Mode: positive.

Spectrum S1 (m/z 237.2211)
95.085:3(C7H11+) 97.101:3(C7H13+) 109.101:3(C8H13+) 116.968:5 123.117:3(C9H15+) 135.117:4(C10H15+) 149.132:3(C11H17+ (loss of C5H12O)) 195.036:10 219.211:16(C16H27+ (loss of H2O)) 237.221:100(precursor)
What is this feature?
Ion formula C16H29O+; adduct and structure open. Observed at 1233 s.

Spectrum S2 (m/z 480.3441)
104.107:21(C5H14NO+) 125.000:2(C2H6O4P+) 166.063:1 181.026:6(C5H10O5P+) 184.073:8(C5H15NO4P+) 240.099:10(C8H19NO5P+) 308.294:1 339.289:12(C21H39O3+) 480.345:100(precursor)
Best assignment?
Ion C24H51NO6P+, likely [M+H]+ of C24H50NO6P; structure open. Likely class: Glycerophospholipids. Observed at 1238 s.

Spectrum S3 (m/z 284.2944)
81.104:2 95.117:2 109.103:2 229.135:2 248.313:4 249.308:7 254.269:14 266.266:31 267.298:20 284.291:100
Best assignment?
Not annotated. Observed at 1246 s.

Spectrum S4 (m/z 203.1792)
95.085:2(C7H11+) 105.070:3(C8H9+ (loss of C7H14)) 107.085:2(C8H11+ (loss of C7H12)) 109.101:2(C8H13+ (loss of C7H10)) 119.086:6(C9H11+ (loss of C6H12)) 121.101:5(C9H13+ (loss of C6H10)) 133.101:11(C10H13+ (loss of C5H10)) 147.117:11(C11H15+ (loss of C4H8)) 161.133:5(C12H17+ (loss of C3H6)) 203.180:100(precursor)
Annotation?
Ion formula C15H23+; adduct and structure open. Observed at 1268 s.

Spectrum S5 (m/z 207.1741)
95.085:10(C7H11+) 107.085:5(C8H11+) 109.101:10(C8H13+ (loss of C6H10O)) 119.085:4(C9H11+ (loss of C5H12O)) 121.101:5(C9H13+ (loss of C5H10O)) 123.117:4(C9H15+ (loss of C5H8O)) 133.101:7(C10H13+ (loss of C4H10O)) 147.117:5(C11H15+ (loss of C3H8O)) 189.164:26(C14H21+ (loss of H2O)) 207.174:100(precursor)
Best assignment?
Ion C14H23O+, likely [M+H]+ of C14H22O; structure open. Observed at 1275 s.

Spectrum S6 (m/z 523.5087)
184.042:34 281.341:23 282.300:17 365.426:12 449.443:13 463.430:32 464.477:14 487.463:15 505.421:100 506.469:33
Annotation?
Unassigned. Observed at 1285 s.

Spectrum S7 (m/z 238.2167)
95.085:4(C7H11+) 109.101:4(C8H13+) 121.101:5(C9H13+) 123.117:6(C9H15+) 137.132:3(C10H17+) 142.123:4(C8H16NO+ (loss of C7H12)) 196.039:4 203.179:32(C15H23+ (loss of H2O + NH3)) 221.190:38(C15H25O+ (loss of NH3)) 238.216:100(precursor)
Best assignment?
Ion formula C15H28NO+; adduct and structure open. Observed at 1297 s.

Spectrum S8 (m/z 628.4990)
97.101:6(C7H13+) 111.117:4(C8H15+) 117.091:9(C6H13O2+) 133.086:100(C6H13O3+) 177.112:34(C8H17O4+) 221.138:5(C10H21O5+) 285.279:8(C18H37O2+) 415.255:4 508.279:5 583.517:6
What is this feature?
Ion C32H70NO10+, likely [M+NH4]+ of C32H66O10; structure open. Likely class: Organooxygen compounds. Observed at 1339 s.
Ranked candidates for C32H66O10 [M+NH4]+: CCCCCCCCCCCCCCOCCOCCOCCOCCOCCOCCOCCOCCOCCO 50% | other 50%

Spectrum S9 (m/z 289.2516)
93.070:7(C7H9+) 95.085:8(C7H11+) 107.085:10(C8H11+) 121.101:16(C9H13+) 135.117:16(C10H15+) 149.132:14(C11H17+) 163.148:9(C12H19+) 177.164:8(C13H21+) 271.242:27(C20H31+ (loss of H2O)) 289.253:100(precursor)
What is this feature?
Ion C20H33O+, likely [M+H]+ of C20H32O; structure open. Observed at 1376 s.

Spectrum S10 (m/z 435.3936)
109.101:3 154.123:100(C9H16NO+) 171.149:100(C9H19N2O+) 379.182:2 418.368:3
Identity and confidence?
Ion formula C27H51N2O2+; adduct and structure open. Observed at 1404 s.

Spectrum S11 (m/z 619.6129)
97.101:17(C7H13+) 109.101:9(C8H13+) 111.116:10(C8H15+) 114.091:13(C6H12NO+) 128.954:10 149.132:15(C11H17+) 184.072:16 275.274:30(C20H35+) 293.284:44(C20H37O+) 310.310:100(C20H40NO+)
What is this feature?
Ion formula C40H79N2O2+; adduct and structure open. Observed at 1793 s.

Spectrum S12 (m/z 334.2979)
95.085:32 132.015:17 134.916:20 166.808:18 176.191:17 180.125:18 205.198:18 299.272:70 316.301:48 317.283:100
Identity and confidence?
No annotation. Observed at 1814 s.

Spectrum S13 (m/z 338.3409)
95.085:1(C7H11+) 97.101:1(C7H13+) 109.101:1(C8H13+) 128.107:1(C7H14NO+) 135.117:1(C10H15+) 247.242:4 256.264:25(C16H34NO+ (loss of C6H10)) 265.252:5(C18H33O+ (loss of C4H11N)) 282.279:21(C18H36NO+ (loss of C4H8)) 338.342:100(precursor)
Which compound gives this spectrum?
Ion C22H44NO+, likely [M+H]+ of C22H43NO; structure open. Observed at 2013 s.

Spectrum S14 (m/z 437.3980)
95.085:47(C7H11+) 97.101:96(C7H13+) 109.101:41(C8H13+) 111.117:66(C8H15+) 123.117:33(C9H15+) 337.346:52(C23H45O+) 347.331:100(C24H43O+ (loss of C4H10O2)) 365.341:78(C24H45O2+ (loss of C4H8O)) 383.352:36(C24H47O3+ (loss of C4H6)) 437.399:43(precursor)
Annotation?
Tentative composition C28H53O3+. Observed at 2164 s.

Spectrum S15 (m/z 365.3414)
95.085:41(C7H11+) 97.101:39(C7H13+) 109.101:70(C8H13+) 113.060:100(C6H9O2+) 123.117:79(C9H15+) 137.132:63(C10H17+) 151.148:75(C11H19+) 155.107:42(C9H15O2+) 319.335:44(C23H43+ (loss of CH2O2)) 347.330:69(C24H43O+ (loss of H2O))
Annotation?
Ion formula C24H45O2+; adduct and structure open. Observed at 2178 s.

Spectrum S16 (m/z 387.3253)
173.096:25(C12H13O+) 177.091:4 201.127:100(C14H17O+) 219.138:6(C14H19O2+) 331.146:3 387.325:87(precursor)
Best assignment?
Tentative composition C26H43O2+. Observed at 2352 s.

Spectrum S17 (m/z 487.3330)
319.146:8(C18H24O3P+) 375.208:100(C22H32O3P+) 431.271:42(C26H40O3P+ (loss of C4H8)) 487.332:5(precursor)
Best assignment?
Ion C30H48O3P+, likely [M+H]+ of C30H47O3P; structure open. Likely class: Benzene and substituted derivatives. Observed at 2398 s.

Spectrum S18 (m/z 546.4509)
335.264:3 336.165:3 425.700:3 444.456:3 447.345:100(C28H47O4+ (loss of C6H13N)) 487.497:4 501.531:3 511.393:6 528.474:40 529.427:59
What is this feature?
Ion formula C34H60NO4+; adduct and structure open. Observed at 2769 s.

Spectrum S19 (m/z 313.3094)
95.085:12(C7H11+) 97.101:15(C7H13+) 103.075:36(C5H11O2+) 109.101:11(C8H13+) 117.091:15(C6H13O2+) 125.096:11(C8H13O+) 135.117:12(C10H15+) 139.112:12(C9H15O+) 149.132:12(C11H17+) 313.308:100(precursor)
Annotation?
Ion formula C20H41O2+; adduct and structure open. Likely class: Fatty Acyls. Observed at 2945 s.

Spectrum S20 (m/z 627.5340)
91.054:18(C7H7+) 93.070:11(C7H9+) 95.085:31(C7H11+) 105.070:15(C8H9+) 109.101:19(C8H13+) 119.085:23(C9H11+) 133.101:17(C10H13+) 203.180:20(C15H23+) 341.305:100(C21H41O3+) 627.534:40(precursor)
Best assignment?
Ion formula C41H71O4+; adduct and structure open. Likely class: Glycerolipids. Observed at 2953 s.

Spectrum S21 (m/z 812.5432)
91.054:15(C7H7+) 95.085:20(C7H11+) 105.070:13(C8H9+) 119.085:16(C9H11+) 133.101:12(C10H13+) 184.073:100(C5H15NO4P+) 185.077:12 341.305:58(C21H41O3+) 627.533:12(C41H71O4+) 714.460:11(C42H67O7P+•)
What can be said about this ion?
Ion C44H79NO10P+, likely [M+H]+ of C44H78NO10P; structure open. Likely class: Glycerophospholipids. Observed at 3018 s.

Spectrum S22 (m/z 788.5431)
95.085:13(C7H11+) 109.101:9(C8H13+) 121.101:6(C9H13+) 125.000:7(C2H6O4P+) 135.117:7(C10H15+) 184.073:100(C5H15NO4P+) 265.253:5(C18H33O+) 339.290:5(C21H39O3+) 603.534:14(C39H71O4+) 690.460:5
What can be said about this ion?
Ion C42H79NO10P+, likely [M+H]+ of C42H78NO10P; structure open. Likely class: Glycerophospholipids. Observed at 3025 s.

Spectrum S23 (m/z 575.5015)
93.070:22(C7H9+) 95.085:100(C7H11+) 97.101:22(C7H13+) 107.085:19(C8H11+) 109.101:66(C8H13+) 121.101:30(C9H13+) 123.117:43(C9H15+) 135.117:36(C10H15+) 137.132:17(C10H17+) 575.505:71(precursor)
What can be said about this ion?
Ion C37H67O4+, likely [M+H-H2O]+ of C37H68O5; structure open. Likely class: Glycerolipids. Observed at 3236 s.

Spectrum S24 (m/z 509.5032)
253.264:27(C16H33N2+) 254.248:98(C16H32NO+) 271.275:49(C16H35N2O+) 281.296:28(C18H37N2+) 282.280:100(C18H36NO+) 299.306:47(C18H39N2O+) 509.505:5(precursor)
What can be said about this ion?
Ion C32H65N2O2+, likely [M+H]+ of C32H64N2O2; structure open. Likely class: Fatty Acyls. Observed at 3245 s.
Ranked candidates for C32H64N2O2 [M+H]+: N-[2-(tetradecanoylamino)ethyl]hexadecanamide, CCCCCCCCCCCCCCCC(=O)NCCNC(=O)CCCCCCCCCCCCC 50% | other 50%

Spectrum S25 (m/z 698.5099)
93.070:9(C7H9+) 95.085:10(C7H11+) 107.086:7(C8H11+) 121.101:10(C9H13+) 129.055:18(C6H9O3+) 177.164:10(C13H21+) 243.211:16(C18H27+) 266.284:20(C18H36N+) 335.258:100(C21H35O3+) 364.261:32(C18H39NO4P+)
Best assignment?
Ion formula C39H73NO7P+; adduct and structure open. Likely class: Glycerophospholipids. Observed at 3272 s.

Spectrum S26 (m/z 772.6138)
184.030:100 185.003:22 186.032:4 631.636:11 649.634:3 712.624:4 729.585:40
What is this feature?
No confident match or formula. Observed at 3410 s.

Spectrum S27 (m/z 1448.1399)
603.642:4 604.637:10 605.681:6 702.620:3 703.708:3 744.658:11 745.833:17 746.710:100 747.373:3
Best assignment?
Not annotated. Observed at 3463 s.

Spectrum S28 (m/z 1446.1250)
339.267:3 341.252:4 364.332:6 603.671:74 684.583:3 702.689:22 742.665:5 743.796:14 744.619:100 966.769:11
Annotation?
Not annotated. Observed at 3474 s.

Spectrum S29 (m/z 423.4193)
95.085:11(C7H11+) 97.101:8(C7H13+) 109.101:9(C8H13+) 111.117:5(C8H15+) 123.117:7(C9H15+) 137.133:4(C10H17+) 153.127:3(C10H17O+) 351.362:4(C24H47O+ (loss of C4H8O)) 369.373:64(C24H49O2+ (loss of C4H6)) 423.420:100(precursor)
What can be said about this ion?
C28H55O2+ fits the precursor and fragments; [M+H]+ of C28H54O2. Structure not assigned. Observed at 3477 s.

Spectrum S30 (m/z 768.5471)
120.966:47 146.982:13(C2H5NaO4P+) 164.008:91(C2H8NNaO4P+) 184.073:33 441.238:9(C21H39NaO6P+) 563.540:12(C37H71O3+) 605.551:93(C39H73O4+) 627.532:100(C39H72NaO4+) 709.515:24 725.509:21(C39H75NaO8P+ (loss of C2H5N))
What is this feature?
Ion formula C41H80NNaO8P+; adduct and structure open. Likely class: Glycerophospholipids. Observed at 3542 s.

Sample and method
Organism: Homo sapiens
Acquired on: LTQ Orbitrap Velos
Study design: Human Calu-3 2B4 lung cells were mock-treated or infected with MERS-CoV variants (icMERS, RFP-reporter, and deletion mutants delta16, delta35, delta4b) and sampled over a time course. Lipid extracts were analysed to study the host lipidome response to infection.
Material: Calu-3 2B4 cells
Treatment: MERS-CoV delta16 mutant infection
Time: 12 hours
Method: lipidomics, positive mode
Dataset: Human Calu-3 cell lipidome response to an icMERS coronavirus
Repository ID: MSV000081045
